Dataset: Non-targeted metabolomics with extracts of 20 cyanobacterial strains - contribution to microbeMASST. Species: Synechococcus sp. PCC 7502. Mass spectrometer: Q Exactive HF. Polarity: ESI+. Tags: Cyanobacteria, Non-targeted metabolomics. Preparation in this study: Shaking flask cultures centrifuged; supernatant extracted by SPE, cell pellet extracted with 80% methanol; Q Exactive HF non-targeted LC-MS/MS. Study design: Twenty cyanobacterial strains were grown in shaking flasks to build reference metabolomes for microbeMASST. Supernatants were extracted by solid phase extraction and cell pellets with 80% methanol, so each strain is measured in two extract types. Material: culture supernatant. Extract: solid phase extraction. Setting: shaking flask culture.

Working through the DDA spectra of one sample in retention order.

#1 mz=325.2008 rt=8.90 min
67.0549[16] [C5H7+]
79.0548[11] [C6H7+]
81.0705[100] [C6H9+]
85.0653[24] [C5H9O+]
91.0548[10] [C7H7+]
93.0705[17] [C7H9+]
109.0651[75] [C7H9O+]
127.0756[32] [C7H11O2+ (C11H18O3 lost)]
137.0598[93] [C8H9O2+ (C10H20O3 lost)]
137.0963[10] [C9H13O+ (C9H16O4 lost)]
Call: C18H29O5+; most likely C18H28O5 as [M+H]+. No structure assigned. (p = 0.76)

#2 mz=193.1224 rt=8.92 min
79.0547[37] [C6H7+ (C6H10O2 lost)]
91.0547[61] [C7H7+ (C5H10O2 lost)]
93.0703[97] [C7H9+ (C5H8O2 lost)]
105.0702[33] [C8H9+ (C4H8O2 lost)]
119.0859[20] [C9H11+ (C3H6O2 lost)]
133.1013[100] [C10H13+ (C2H4O2 lost)]
147.1168[28] [C11H15+ (CH2O2 lost)]
157.1012[27] [C12H13+ (2 H2O lost)]
175.1119[22] [C12H15O+ (H2O lost)]
193.1224[32] [C12H17O2+ (precursor)]
Call: Ion formula C12H17O2+; adduct and structure open. (p = 1.00)

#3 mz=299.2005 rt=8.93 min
81.0704[54] [C6H9+]
93.0704[43] [C7H9+]
95.0497[51] [C6H7O+]
107.0859[60] [C8H11+ (C12H16O2 lost)]
121.1014[45] [C9H13+ (C11H14O2 lost)]
133.1013[100] [C10H13+ (C10H14O2 lost)]
145.1013[47] [C11H13+ (C9H14O2 lost)]
149.0962[37] [C10H13O+ (C10H14O lost)]
151.1118[49] [C10H15O+ (C10H12O lost)]
175.1118[53] [C12H15O+ (C8H12O lost)]
Call: C20H27O2+; most likely C20H26O2 as [M+H]+. No structure assigned. Likely class: Prenol lipids. (p = 0.84).
Possible structures for C20H26O2 [M+H]+ (probability): CC(C=CC=C(C)C=CC1=C(C)C(=O)CC(C)(C)C1)=CC=O 17%; CC(C=CC=C(C)C=CC1=C(C)CC(=O)CC1(C)C)=CC=O (in silico) 5%; CC(C=CC=C(C)C=CC12OC1(C)C=CCC2(C)C)=CC=O 4%; CC(C=CC=C(C)C=CC1=C(C)CCC(=O)C1(C)C)=CC=O 4%; 4-oxoretinal, CC(C=CC=C(C)C=CC1=C(C)C(=O)CCC1(C)C)=CC=O 3%; none of these 67%

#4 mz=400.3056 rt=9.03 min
57.0706[10] [C4H9+]
74.0970[100] [C4H12N+]
166.9717[4]
167.0125[4]
219.9786[12]
Call: Ion formula C22H42NO5+; adduct and structure open. (p = 0.94)

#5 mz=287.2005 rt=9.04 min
95.0860[37] [C7H11+ (C12H16O2 lost)]
107.0858[53] [C8H11+ (C11H16O2 lost)]
109.1015[45] [C8H13+ (C11H14O2 lost)]
145.1014[40] [C11H13+ (C8H14O2 lost)]
159.1168[33] [C12H15+ (C7H12O2 lost)]
171.1171[35] [C13H15+ (C6H12O2 lost)]
185.1327[35] [C14H17+ (C5H10O2 lost)]
231.1380[33] [C15H19O2+ (C4H8 lost)]
269.1898[47]
287.2000[100] [C19H27O2+ (precursor)]
Call: Ion formula C19H27O2+; adduct and structure open. (p = 1.00)

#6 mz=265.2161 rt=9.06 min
67.0552[20] [C5H7+ (C12H22O2 lost)]
69.0705[23] [C5H9+ (C12H20O2 lost)]
71.0496[29] [C4H7O+ (C13H22O lost)]
81.0705[25] [C6H9+ (C11H20O2 lost)]
93.0705[17] [C7H9+ (C10H20O2 lost)]
95.0862[26] [C7H11+ (C10H18O2 lost)]
107.0858[21] [C8H11+ (C9H18O2 lost)]
109.1017[23] [C8H13+ (C9H16O2 lost)]
111.0808[100] [C7H11O+ (C10H18O lost)]
265.2169[16] [C17H29O2+ (precursor)]
Call: Ion formula C17H29O2+; adduct and structure open. (p = 0.99)

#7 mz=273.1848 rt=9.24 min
129.0701[22] [C10H9+ (C8H16O2 lost)]
143.0856[21] [C11H11+ (C7H14O2 lost)]
157.1012[38] [C12H13+ (C6H12O2 lost)]
171.1169[31] [C13H15+ (C5H10O2 lost)]
185.0962[63] [C13H13O+ (C5H12O lost)]
189.1274[26] [C13H17O+ (C5H8O lost)]
203.1067[31] [C13H15O2+ (C5H10 lost)]
227.1795[38] [C17H23+ (CH2O2 lost)]
255.1745[25] [C18H23O+ (H2O lost)]
273.1848[100] [C18H25O2+ (precursor)]
Call: Ion formula C18H25O2+; adduct and structure open. (p = 1.00)

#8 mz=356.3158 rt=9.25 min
57.0704[10] [C4H9+]
73.0473[7]
74.0971[100] [C4H12N+]
91.0576[18]
147.1653[7]
217.1616[24]
217.1876[14]
288.9123[6]
290.9088[6]
303.3346[6]
Call: Ion formula C21H42NO3+; adduct and structure open. (p = 0.99)

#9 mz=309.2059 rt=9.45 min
67.0549[71] [C5H7+]
69.0705[67] [C5H9+]
81.0705[81] [C6H9+]
93.0703[52] [C7H9+]
95.0496[36] [C6H7O+]
95.0860[46] [C7H11+]
131.0857[100] [C10H11+ (C8H18O4 lost)]
149.0963[36] [C10H13O+ (C8H16O3 lost)]
151.1118[37] [C10H15O+ (C8H14O3 lost)]
177.0910[53]
Call: Level 3: related to FA 18:3;O, with +O -H2 (+13.9793 Da). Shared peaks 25, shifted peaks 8. Likely C18H28O4, observed as [M+H]+. Most simply CH2 oxidized to a carbonyl, position undetermined. Treat the relationship as a lead only.

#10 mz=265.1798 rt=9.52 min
55.0550[35] [C4H7+]
67.0549[33] [C5H7+ (C11H18O3 lost)]
81.0705[44] [C6H9+ (C10H16O3 lost)]
83.0497[37] [C5H7O+ (C11H18O2 lost)]
95.0496[40] [C6H7O+ (C10H18O2 lost)]
95.0860[48] [C7H11+ (C9H14O3 lost)]
111.0808[100] [C7H11O+ (C9H14O2 lost)]
165.1273[70] [C11H17O+ (C5H8O2 lost)]
191.1431[65] [C13H19O+ (C3H6O2 lost)]
265.1802[39] [C16H25O3+ (precursor)]
Call: Ion formula C16H25O3+; adduct and structure open. (p = 0.99)

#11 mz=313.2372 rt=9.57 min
67.0549[46] [C5H7+]
71.0861[65] [C5H11+]
81.0704[35] [C6H9+]
93.0703[32] [C7H9+]
95.0861[31] [C7H11+]
99.0809[64] [C6H11O+]
109.1015[29] [C8H13+]
141.1274[100]
277.2163[55] [C18H29O2+ (2 H2O lost)]
295.2274[41] [C18H31O3+ (H2O lost)]
Call: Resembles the [M+H]+ spectrum of FA 18:2;O (m/z 297.2424); the precursor differs by +O. (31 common, 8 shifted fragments) Formula C18H32O4, [M+H]+. Suggests an extra oxygen (hydroxylated or oxidized form). The link is tentative.

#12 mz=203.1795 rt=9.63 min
81.0704[35] [C6H9+ (C9H14 lost)]
95.0860[57] [C7H11+ (C8H12 lost)]
105.0703[24] [C8H9+ (C7H14 lost)]
107.0859[35] [C8H11+ (C7H12 lost)]
109.1015[48] [C8H13+ (C7H10 lost)]
119.0859[25] [C9H11+ (C6H12 lost)]
133.1013[25] [C10H13+ (C5H10 lost)]
147.1169[52] [C11H15+ (C4H8 lost)]
161.1324[19] [C12H17+ (C3H6 lost)]
203.1794[100] [C15H23+ (precursor)]
Call: Ion formula C15H23+; adduct and structure open. (p = 1.00)

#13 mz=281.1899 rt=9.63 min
73.0473[16]
91.0578[13]
145.1012[20] [C11H13+ (C9H12O lost)]
157.1012[16] [C12H13+ (C8H12O lost)]
197.1326[100] [C15H17+ (C5H8O lost)]
207.1163[17]
225.1275[34] [C16H17O+ (C4H8 lost)]
263.1780[15]
266.9996[30]
281.1901[77] [C20H25O+ (precursor)]
Call: Ion formula C20H25O+; adduct and structure open. (p = 0.99)

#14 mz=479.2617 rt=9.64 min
65.9097[3]
201.0370[11] [C6H10NaO6+]
203.0525[100] [C6H12NaO6+]
219.0899[8]
299.1978[12]
303.3364[4]
444.1487[3]
479.2615[32] [C24H40NaO8+ (precursor)]
Call: C24H40NaO8+; most likely C24H40O8 as [M+Na]+. No structure assigned. (p = 0.98)

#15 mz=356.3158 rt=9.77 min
57.0706[13] [C4H9+]
73.0473[9]
74.0971[100] [C4H12N+]
91.0578[18]
104.1048[6]
153.8163[6]
182.1707[6]
233.9854[5]
269.9021[6]
286.0113[9]
Call: Ion formula C21H42NO3+; adduct and structure open. (p = 0.99)

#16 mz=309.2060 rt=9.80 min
67.0549[79] [C5H7+]
69.0705[81] [C5H9+]
79.0548[36] [C6H7+]
81.0340[72] [C5H5O+]
81.0704[75] [C6H9+]
93.0704[48] [C7H9+]
95.0496[68] [C6H7O+]
95.0861[36] [C7H11+]
151.1118[100] [C10H15O+ (C8H14O3 lost)]
309.2055[35] [C18H29O4+ (precursor)]
Call: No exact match. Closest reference: FA 18:3;O ([M+H]+ 295.2268), shifted by +13.9793 (+O -H2). (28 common, 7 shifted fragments) Ion C18H29O4+, neutral C18H28O4. Suggests CH2 oxidized to a carbonyl. The scaffold is a hypothesis.

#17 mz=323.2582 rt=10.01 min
69.0706[35] [C5H9+]
81.0706[35] [C6H9+]
83.0863[26] [C6H11+]
95.0861[41] [C7H11+]
107.0859[21] [C8H11+]
109.1016[29] [C8H13+]
111.0445[100] [C6H7O2+]
121.1014[21] [C9H13+]
123.1171[29] [C9H15+]
167.1072[28] [C10H15O2+ (C10H20O lost)]
Call: C20H35O3+; most likely C20H34O3 as [M+H]+. No structure assigned. (p = 0.76)

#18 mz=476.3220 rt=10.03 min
67.0548[64] [C5H7+]
81.0705[100] [C6H9+]
83.0859[14] [C6H11+]
93.0701[14] [C7H9+]
95.0860[83] [C7H11+]
109.1015[33] [C8H13+]
121.1011[16] [C9H13+]
123.1168[16] [C9H15+]
137.1324[18] [C10H17+]
279.2314[42]
Call: C24H46NO8+; most likely C24H42O8 as [M+NH4]+. No structure assigned. (p = 0.91)

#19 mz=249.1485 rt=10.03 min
69.0706[12] [C5H9+ (C10H12O3 lost)]
81.0704[15] [C6H9+ (C9H12O3 lost)]
95.0860[20] [C7H11+ (C8H10O3 lost)]
113.0236[16] [C5H5O3+ (C10H16 lost)]
121.1015[21] [C9H13+ (C6H8O3 lost)]
123.1171[12] [C9H15+ (C6H6O3 lost)]
147.1170[18] [C11H15+ (C4H6O3 lost)]
179.0703[27] [C10H11O3+ (C5H10 lost)]
207.1380[49] [C13H19O2+ (C2H2O lost)]
249.1485[100] [C15H21O3+ (precursor)]
Call: Ion formula C15H21O3+; adduct and structure open. (p = 1.00)

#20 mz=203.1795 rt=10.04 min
81.0704[36] [C6H9+ (C9H14 lost)]
95.0859[44] [C7H11+ (C8H12 lost)]
105.0700[27] [C8H9+ (C7H14 lost)]
107.0859[37] [C8H11+ (C7H12 lost)]
109.1017[41] [C8H13+ (C7H10 lost)]
119.0856[28] [C9H11+ (C6H12 lost)]
133.1009[35] [C10H13+ (C5H10 lost)]
147.1168[61] [C11H15+ (C4H8 lost)]
161.1328[20] [C12H17+ (C3H6 lost)]
203.1792[100] [C15H23+ (precursor)]
Call: Ion formula C15H23+; adduct and structure open. (p = 1.00)

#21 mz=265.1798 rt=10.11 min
69.0705[13] [C5H9+ (C11H16O3 lost)]
81.0707[17] [C6H9+ (C10H16O3 lost)]
95.0860[17] [C7H11+ (C9H14O3 lost)]
98.9756[11]
109.1014[13] [C8H13+ (C8H12O3 lost)]
111.0809[100] [C7H11O+ (C9H14O2 lost)]
121.1014[11] [C9H13+ (C7H12O3 lost)]
209.1334[11]
218.0422[23]
247.1702[10] [C16H23O2+ (H2O lost)]
Call: Ion formula C16H25O3+; adduct and structure open. (p = 0.98)

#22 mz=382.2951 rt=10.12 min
57.0705[14] [C4H9+]
74.0970[100] [C4H12N+]
217.1772[18]
217.2024[9]
303.3433[7]
Call: Ion formula C22H40NO4+; adduct and structure open. (p = 0.99)

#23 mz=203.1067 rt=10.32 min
95.0862[10] [C7H11+ (C6H4O2 lost)]
119.0856[9] [C9H11+ (C4H4O2 lost)]
121.0647[9] [C8H9O+ (C5H6O lost)]
133.1013[11] [C10H13+ (C3H2O2 lost)]
147.1170[14] [C11H15+ (C2O2 lost)]
161.0962[84] [C11H13O+ (C2H2O lost)]
175.0756[10] [C11H11O2+ (C2H4 lost)]
175.1116[18] [C12H15O+ (CO lost)]
185.0961[28] [C13H13O+ (H2O lost)]
203.1066[100] [C13H15O2+ (precursor)]
Call: Ion formula C13H15O2+; adduct and structure open. (p = 1.00)

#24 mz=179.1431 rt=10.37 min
67.0549[46] [C5H7+ (C7H12O lost)]
81.0704[100] [C6H9+ (C6H10O lost)]
95.0860[81] [C7H11+ (C5H8O lost)]
105.0703[25] [C8H9+ (C4H10O lost)]
109.1016[29] [C8H13+ (C4H6O lost)]
119.0859[38] [C9H11+ (C3H8O lost)]
133.1012[31] [C10H13+ (C2H6O lost)]
135.1170[30] [C10H15+ (C2H4O lost)]
161.1326[77] [C12H17+ (H2O lost)]
179.1431[90] [C12H19O+ (precursor)]
Call: Ion formula C12H19O+; adduct and structure open. (p = 1.00)

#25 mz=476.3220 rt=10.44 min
67.0549[60] [C5H7+]
69.0705[29] [C5H9+]
81.0704[98] [C6H9+]
85.0289[29] [C4H5O2+]
93.0703[35] [C7H9+]
95.0860[100] [C7H11+]
107.0858[32] [C8H11+]
109.1015[43] [C8H13+]
121.1014[44] [C9H13+]
279.2318[41] [C18H31O2+ (C6H15NO6 lost)]
Call: C24H46NO8+; most likely C24H42O8 as [M+NH4]+. No structure assigned. (p = 0.90)

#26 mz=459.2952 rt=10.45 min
67.0549[66] [C5H7+]
81.0704[100] [C6H9+]
85.0290[40] [C4H5O2+]
93.0703[69] [C7H9+]
95.0860[70] [C7H11+]
107.0859[58] [C8H11+]
121.1014[38] [C9H13+]
131.0855[41] [C10H11+]
135.0803[42] [C9H11O+]
153.0912[55] [C9H13O2+]
Call: Ion formula C24H43O8+; adduct and structure open. Another ion of the same compound would help confirm this. (p = 0.91)

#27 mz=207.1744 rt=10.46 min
69.0706[33] [C5H9+ (C9H14O lost)]
95.0861[41] [C7H11+ (C7H12O lost)]
107.0859[34] [C8H11+ (C6H12O lost)]
109.1016[33] [C8H13+ (C6H10O lost)]
119.0858[81] [C9H11+ (C5H12O lost)]
133.1012[77] [C10H13+ (C4H10O lost)]
147.1171[49] [C11H15+ (C3H8O lost)]
177.1640[33] [C13H21+ (CH2O lost)]
189.1639[100] [C14H21+ (H2O lost)]
207.1745[88] [C14H23O+ (precursor)]
Call: Ion formula C14H23O+; adduct and structure open. (p = 1.00)

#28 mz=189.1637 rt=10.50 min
81.0703[20] [C6H9+ (C8H12 lost)]
95.0859[17] [C7H11+ (C7H10 lost)]
105.0700[21] [C8H9+ (C6H12 lost)]
107.0856[22] [C8H11+ (C6H10 lost)]
119.0859[45] [C9H11+ (C5H10 lost)]
133.1012[72] [C10H13+ (C4H8 lost)]
147.1165[43] [C11H15+ (C3H6 lost)]
161.1317[17]
168.0553[47]
189.1637[100] [C14H21+ (precursor)]
Call: Ion formula C14H21+; adduct and structure open. (p = 1.00)

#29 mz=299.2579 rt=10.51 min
55.0549[40] [C4H7+]
57.0705[27] [C4H9+]
69.0705[100] [C5H9+]
81.0704[48] [C6H9+]
83.0861[83] [C6H11+]
95.0860[52] [C7H11+]
97.1016[72] [C7H13+]
109.1016[38] [C8H13+ (C10H22O3 lost)]
111.1172[26] [C8H15+ (C10H20O3 lost)]
147.1166[26] [C11H15+ (C7H20O3 lost)]
Call: Ion formula C18H35O3+; adduct and structure open. (p = 1.00)

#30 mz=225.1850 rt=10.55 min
81.0704[58] [C6H9+ (C8H16O2 lost)]
85.0654[43] [C5H9O+ (C9H16O lost)]
95.0860[74] [C7H11+ (C7H14O2 lost)]
107.0858[41] [C8H11+ (C6H14O2 lost)]
109.1013[53] [C8H13+ (C6H12O2 lost)]
123.1171[100] [C9H15+ (C5H10O2 lost)]
149.1326[60] [C11H17+ (C3H8O2 lost)]
151.1124[45] [C10H15O+ (C4H10O lost)]
207.1742[96] [C14H23O+ (H2O lost)]
225.1846[77] [C14H25O2+ (precursor)]
Call: Ion formula C14H25O2+; adduct and structure open. (p = 1.00)

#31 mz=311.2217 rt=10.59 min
57.0706[28] [C4H9+]
67.0547[27] [C5H7+]
69.0705[27] [C5H9+]
71.0862[23] [C5H11+]
81.0704[36] [C6H9+]
83.0859[48] [C6H11+]
93.0703[22] [C7H9+]
95.0860[43] [C7H11+]
209.1171[100] [C12H17O3+ (C6H14O lost)]
237.1122[63]
Call: Ion formula C18H31O4+; adduct and structure open. (p = 0.99)

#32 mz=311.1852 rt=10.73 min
57.0706[9] [C4H9+]
95.0859[7] [C7H11+]
99.0809[7] [C6H11O+]
121.1014[7] [C9H13+ (C8H14O5 lost)]
139.1119[17] [C9H15O+ (C8H12O4 lost)]
167.1068[67] [C10H15O2+ (C7H12O3 lost)]
209.1173[25] [C12H17O3+ (C5H10O2 lost)]
237.1122[12] [C13H17O4+ (C4H10O lost)]
265.1799[100] [C16H25O3+ (CH2O2 lost)]
293.1749[53] [C17H25O4+ (H2O lost)]
Call: Ion formula C17H27O5+; adduct and structure open. (p = 0.97)

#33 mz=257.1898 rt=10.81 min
119.0858[18] [C9H11+ (C9H14O lost)]
145.1014[24] [C11H13+ (C7H12O lost)]
157.1014[20] [C12H13+ (C6H12O lost)]
159.1169[26] [C12H15+ (C6H10O lost)]
173.1327[35] [C13H17+ (C5H8O lost)]
183.1167[24] [C14H15+ (C4H10O lost)]
187.1121[19] [C13H15O+ (C5H10 lost)]
199.1479[23] [C15H19+ (C3H6O lost)]
239.1797[29] [C18H23+ (H2O lost)]
257.1899[100] [C18H25O+ (precursor)]
Call: Ion formula C18H25O+; adduct and structure open. Likely class: Prenol lipids. (p = 1.00)

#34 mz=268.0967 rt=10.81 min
67.0227[1]
67.0261[1]
136.0616[2]
176.9729[1]
184.1126[8] [C13H14N+ (C3O3 lost)]
212.1071[20] [C14H14NO+ (C2O2 lost)]
240.1031[1] [C15H14NO2+ (CO lost)]
268.0969[100] [C16H14NO3+ (precursor)]
Call: Ion formula C16H14NO3+; adduct and structure open. Likely class: Coumarins and derivatives. (p = 1.00).
Possible structures (probability): Coumarin 343, O=C(O)c1cc2cc3c4c(c2oc1=O)CCCN4CCC3 as [M+H-H2O]+ 30%; Cc1cc(=O)oc2c1c(=O)n1c3c(cccc23)CCC1 as [M+H]+ 4%; none of these 66%

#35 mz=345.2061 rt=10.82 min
59.0498[6] [C3H7O+]
121.1014[4] [C9H13+]
157.1014[4] [C12H13+ (C9H16O4 lost)]
171.0804[13] [C12H11O+ (C9H18O3 lost)]
203.1068[100] [C13H15O2+ (C8H14O2 lost)]
215.1063[7] [C14H15O2+ (C7H14O2 lost)]
227.1432[10] [C16H19O+ (C5H10O3 lost)]
267.1738[5]
285.1844[9]
345.2032[7] [C21H29O4+ (precursor)]
Call: C21H29O4+; most likely C21H28O4 as [M+H]+. No structure assigned. Likely class: Prenol lipids. (p = 0.95).
Possible structures for C21H28O4 [M+H]+ (probability): Methyl 15-hydroxy-7-oxodehydroabietate, COC(=O)C1(C)CCCC2(C)c3ccc(C(C)(C)O)cc3C(=O)CC12 38%; COC(=O)C1(C)CCCC2(C)c3cc(OC)c(C(C)=O)cc3CCC12 27%; COC(=O)C1(C)CCCC2(C)c3cc(O)c(C(C)C)cc3C(=O)CC12 5%; none of these 30%

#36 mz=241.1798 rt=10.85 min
57.0706[54] [C4H9+ (C10H16O3 lost)]
67.0548[45] [C5H7+ (C9H18O3 lost)]
69.0705[100] [C5H9+ (C9H16O3 lost)]
71.0861[58] [C5H11+ (C9H14O3 lost)]
79.0547[50] [C6H7+ (C8H18O3 lost)]
81.0705[53] [C6H9+ (C8H16O3 lost)]
83.0498[52] [C5H7O+ (C9H18O2 lost)]
93.0704[53] [C7H9+ (C7H16O3 lost)]
95.0860[51] [C7H11+ (C7H14O3 lost)]
199.1689[67]
Call: Ion formula C14H25O3+; adduct and structure open. (p = 0.98).
Possible structures for C14H26O4 [M+H-H2O]+ (probability): CCCCCCCCCC(=O)CC(O)CC(=O)O (in silico) 10%; none of these 90%

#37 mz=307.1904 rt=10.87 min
67.0548[32] [C5H7+]
71.0862[100] [C5H11+]
81.0704[24] [C6H9+]
95.0858[21] [C7H11+]
99.0809[72] [C6H11O+]
105.0703[25] [C8H9+]
145.1014[40] [C11H13+ (C7H14O4 lost)]
151.1119[25] [C10H15O+ (C8H12O3 lost)]
217.8406[24]
243.1736[30]
Call: Ion formula C18H27O4+; adduct and structure open. (p = 0.98)

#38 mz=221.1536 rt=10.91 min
69.0705[5] [C5H9+ (C9H12O2 lost)]
85.0290[6] [C4H5O2+ (C10H16 lost)]
95.0860[4] [C7H11+ (C7H10O2 lost)]
119.0858[8] [C9H11+ (C5H10O2 lost)]
133.1013[18] [C10H13+ (C4H8O2 lost)]
151.0754[16] [C9H11O2+ (C5H10 lost)]
161.1325[49] [C12H17+ (C2H4O2 lost)]
165.0910[5] [C10H13O2+ (C4H8 lost)]
179.1430[5] [C12H19O+ (C2H2O lost)]
221.1536[100] [C14H21O2+ (precursor)]
Call: Ion formula C14H21O2+; adduct and structure open. (p = 1.00)
